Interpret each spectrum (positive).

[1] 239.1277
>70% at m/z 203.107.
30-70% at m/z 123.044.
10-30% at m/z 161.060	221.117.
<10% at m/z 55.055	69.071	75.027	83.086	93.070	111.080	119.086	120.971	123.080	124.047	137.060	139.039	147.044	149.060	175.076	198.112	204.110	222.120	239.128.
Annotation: Ion C13H19O4+, likely [M+H]+ of C13H18O4; structure open. Observed at 222 s.
Peak formulas, by exact mass: 239.128 = C13H19O4+ (precursor) | 203.107 = C13H15O2+ loss of 2 H2O | 161.060 = C10H9O2+ loss of C3H10O2 | 149.060 = C9H9O2+ loss of C4H10O2 | 123.044 = C7H7O2+ | 55.055 = C4H7+
Structure candidates for C13H18O4 [M+H]+, most likely first: 7-(3,5-dihydroxyphenyl)heptanoic acid, O=C(O)CCCCCCc1cc(O)cc(O)c1 (in silico) (19%) | other (81%)

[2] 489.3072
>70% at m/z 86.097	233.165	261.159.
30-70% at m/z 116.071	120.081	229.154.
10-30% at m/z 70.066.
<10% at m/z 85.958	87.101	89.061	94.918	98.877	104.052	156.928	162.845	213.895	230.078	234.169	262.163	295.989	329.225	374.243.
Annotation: Ion C26H41N4O5+, likely [M+H]+ of C26H40N4O5; structure open. Likely class: Polypeptides. Observed at 212 s.
Peak formulas, by exact mass: 261.159 = C15H21N2O2+ | 233.165 = C14H21N2O+ | 120.081 = C8H10N+ | 116.071 = C5H10NO2+ | 86.097 = C5H12N+ | 70.066 = C4H8N+
Structure candidates for C26H40N4O5 [M+H]+, most likely first: CCC(C)C(N)C(=O)NC(Cc1ccccc1)C(=O)NC(C(=O)N1CCCC1C(=O)O)C(C)CC (in silico) (9%) | CCC(C)C(N)C(=O)NC(Cc1ccccc1)C(=O)NC(CC(C)C)C(=O)N1CCCC1C(=O)O (in silico) (3%) | CCC(C)C(NC(=O)C(Cc1ccccc1)NC(=O)C(N)CC(C)C)C(=O)N1CCCC1C(=O)O (in silico) (3%) | other (85%)

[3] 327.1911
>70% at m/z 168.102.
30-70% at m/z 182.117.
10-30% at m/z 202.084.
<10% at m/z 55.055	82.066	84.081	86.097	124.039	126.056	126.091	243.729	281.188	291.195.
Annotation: Best ion formula, uncertain: C16H27N2O5+. Observed at 219 s.
Peak formulas, by exact mass: 182.117 = C10H16NO2+ | 168.102 = C9H14NO2+ | 126.091 = C7H12NO+ | 126.056 = C6H8NO2+ | 86.097 = C5H12N+ | 84.081 = C5H10N+ | 82.066 = C5H8N+ | 55.055 = C4H7+

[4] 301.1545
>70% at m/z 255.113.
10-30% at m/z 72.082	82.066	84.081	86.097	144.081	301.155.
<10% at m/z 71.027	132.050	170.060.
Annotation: Ion formula C17H21N2O3+; adduct and structure open. Observed at 203 s.
Peak formulas, by exact mass: 301.155 = C17H21N2O3+ (precursor) | 255.113 = C15H15N2O2+ loss of C2H6O | 170.060 = C11H8NO+ | 144.081 = C10H10N+ | 86.097 = C5H12N+ | 84.081 = C5H10N+ | 82.066 = C5H8N+ | 72.082 = C4H10N+

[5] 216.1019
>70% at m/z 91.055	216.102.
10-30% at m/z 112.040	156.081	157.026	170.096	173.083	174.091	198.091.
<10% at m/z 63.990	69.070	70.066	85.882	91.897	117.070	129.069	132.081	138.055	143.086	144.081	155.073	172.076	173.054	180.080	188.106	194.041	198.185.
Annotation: Ion formula C13H14NO2+; adduct and structure open. Observed at 208 s.
Peak formulas, by exact mass: 216.102 = C13H14NO2+ (precursor) | 180.080 = C13H10N+ loss of 2 H2O | 174.091 = C11H12NO+ loss of C2H2O | 172.076 = C11H10NO+ loss of C2H4O | 170.096 = C12H12N+ loss of CH2O2 | 156.081 = C11H10N+ loss of C2H4O2 | 144.081 = C10H10N+ loss of C3H4O2 | 143.086 = C11H11+ loss of C2H3NO2 | 138.055 = C7H8NO2+ loss of C6H6 | 132.081 = C9H10N+ loss of C4H4O2 | 129.069 = C10H9+ loss of C3H5NO2 | 117.070 = C9H9+ loss of C4H5NO2 | 112.040 = C5H6NO2+ | 91.055 = C7H7+ | 70.066 = C4H8N+ | 69.070 = C5H9+

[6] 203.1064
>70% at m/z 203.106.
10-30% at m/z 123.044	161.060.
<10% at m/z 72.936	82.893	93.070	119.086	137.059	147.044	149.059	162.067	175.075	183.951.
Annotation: Ion formula C13H15O2+; adduct and structure open. Possibly formed in the source. Observed at 221 s.
Peak formulas, by exact mass: 203.106 = C13H15O2+ (precursor) | 175.075 = C11H11O2+ loss of C2H4 | 161.060 = C10H9O2+ loss of C3H6 | 149.059 = C9H9O2+ loss of C4H6 | 147.044 = C9H7O2+ loss of C4H8 | 137.059 = C8H9O2+ loss of C5H6 | 123.044 = C7H7O2+ loss of C6H8 | 119.086 = C9H11+ loss of C4H4O2 | 93.070 = C7H9+

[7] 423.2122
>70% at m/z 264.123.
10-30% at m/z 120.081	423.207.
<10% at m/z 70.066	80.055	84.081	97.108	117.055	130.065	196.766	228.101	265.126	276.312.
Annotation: Ion C21H31N2O7+, likely [M+H]+ of C21H30N2O7; structure open. Likely class: Carboxylic acids and derivatives. Observed at 227 s.
Peak formulas, by exact mass: 264.123 = C14H18NO4+ | 130.065 = C9H8N+ | 120.081 = C8H10N+ | 84.081 = C5H10N+
Structure candidates for C21H30N2O7 [M+H]+, most likely first: CC(C)CC(NC(=O)C(Cc1ccccc1)NC(CCCC(=O)O)C(=O)O)C(=O)O (in silico) (10%) | CCC(C)C(NC(=O)C(Cc1ccccc1)NC(CCCC(=O)O)C(=O)O)C(=O)O (in silico) (4%) | other (86%)

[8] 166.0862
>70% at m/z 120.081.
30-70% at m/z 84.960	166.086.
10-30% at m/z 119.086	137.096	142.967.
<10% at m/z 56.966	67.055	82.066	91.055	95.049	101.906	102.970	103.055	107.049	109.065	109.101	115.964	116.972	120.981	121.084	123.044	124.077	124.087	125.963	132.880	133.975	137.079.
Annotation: Ion C9H12NO2+, likely [M+H]+ of C9H11NO2; structure open. Observed at 207 s.
Peak formulas, by exact mass: 166.086 = C9H12NO2+ (precursor) | 124.077 = C7H10NO+ loss of C2H2O | 123.044 = C7H7O2+ loss of C2H5N | 120.081 = C8H10N+ loss of CH2O2 | 109.065 = C7H9O+ loss of C2H3NO | 107.049 = C7H7O+ loss of C2H5NO | 103.055 = C8H7+ loss of CH5NO2 | 91.055 = C7H7+ loss of C2H5NO2 | 82.066 = C5H8N+ loss of C4H4O2 | 67.055 = C5H7+ loss of C4H5NO2
Structure candidates for C9H8O2 [M+NH4]+, most likely first: Cinnamic acid, O=C(O)C=Cc1ccccc1 (11%) | other (89%)

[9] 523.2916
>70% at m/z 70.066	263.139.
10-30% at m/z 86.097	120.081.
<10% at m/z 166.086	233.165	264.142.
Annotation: Ion formula C29H39N4O5+; adduct and structure open. Observed at 224 s.
Peak formulas, by exact mass: 263.139 = C14H19N2O3+ | 233.165 = C14H21N2O+ | 166.086 = C9H12NO2+ | 120.081 = C8H10N+ | 86.097 = C5H12N+ | 70.066 = C4H8N+

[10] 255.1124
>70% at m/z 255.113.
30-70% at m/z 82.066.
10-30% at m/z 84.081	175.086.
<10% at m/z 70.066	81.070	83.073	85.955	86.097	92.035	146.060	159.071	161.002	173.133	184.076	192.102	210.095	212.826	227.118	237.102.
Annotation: Best ion formula, uncertain: C15H15N2O2+. Observed at 193 s.
Peak formulas, by exact mass: 255.113 = C15H15N2O2+ (precursor) | 237.102 = C15H13N2O+ loss of H2O | 227.118 = C14H15N2O+ loss of CO | 184.076 = C12H10NO+ loss of C3H5NO | 175.086 = C10H11N2O+ loss of C5H4O | 146.060 = C9H8NO+ | 84.081 = C5H10N+ | 82.066 = C5H8N+ | 81.070 = C6H9+ | 70.066 = C4H8N+

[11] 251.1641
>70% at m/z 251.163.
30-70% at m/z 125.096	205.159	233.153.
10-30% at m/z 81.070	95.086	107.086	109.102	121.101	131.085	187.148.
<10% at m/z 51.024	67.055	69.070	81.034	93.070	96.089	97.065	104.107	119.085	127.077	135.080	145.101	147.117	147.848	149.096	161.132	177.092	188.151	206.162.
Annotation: Ion C15H23O3+, likely [M+H]+ of C15H22O3; structure open. Observed at 209 s.
Peak formulas, by exact mass: 251.163 = C15H23O3+ (precursor) | 233.153 = C15H21O2+ loss of H2O | 205.159 = C14H21O+ loss of CH2O2 | 187.148 = C14H19+ loss of CH2O2 + H2O | 177.092 = C11H13O2+ loss of C4H10O | 161.132 = C12H17+ loss of C3H6O3 | 149.096 = C10H13O+ | 147.117 = C11H15+ | 145.101 = C11H13+ | 135.080 = C9H11O+ | 131.085 = C10H11+ | 125.096 = C8H13O+ | 121.101 = C9H13+ | 119.085 = C9H11+ | 109.102 = C8H13+ | 107.086 = C8H11+ | 97.065 = C6H9O+ | 95.086 = C7H11+ | 93.070 = C7H9+ | 81.070 = C6H9+ | 81.034 = C5H5O+ | 69.070 = C5H9+ | 67.055 = C5H7+

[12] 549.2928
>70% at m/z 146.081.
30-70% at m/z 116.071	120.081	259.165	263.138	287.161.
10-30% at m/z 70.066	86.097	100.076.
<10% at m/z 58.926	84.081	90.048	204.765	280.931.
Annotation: Ion formula C27H41N4O8+; adduct and structure open. Likely class: Carboxylic acids and derivatives. Observed at 191 s.
Peak formulas, by exact mass: 287.161 = C13H23N2O5+ | 259.165 = C12H23N2O4+ | 146.081 = C6H12NO3+ | 120.081 = C8H10N+ | 116.071 = C5H10NO2+ | 100.076 = C5H10NO+ | 86.097 = C5H12N+ | 84.081 = C5H10N+ | 70.066 = C4H8N+

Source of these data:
Source: Rattus norvegicus
Instrument: Q Exactive
Study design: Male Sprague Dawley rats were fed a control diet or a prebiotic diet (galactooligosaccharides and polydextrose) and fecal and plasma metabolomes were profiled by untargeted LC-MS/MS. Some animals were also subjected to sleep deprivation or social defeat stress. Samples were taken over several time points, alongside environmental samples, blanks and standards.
Material: feces
Latitude and longitude as deposited: 42.06 N, 87.67 W
Strain: Sprague Dawley
Extract: methanol-water methanol-water (1:1)
Method: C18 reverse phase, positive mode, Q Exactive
Treatment: control diet
Time: time point 1
Data set: ONR Primary - Stool and Plasma
Keywords: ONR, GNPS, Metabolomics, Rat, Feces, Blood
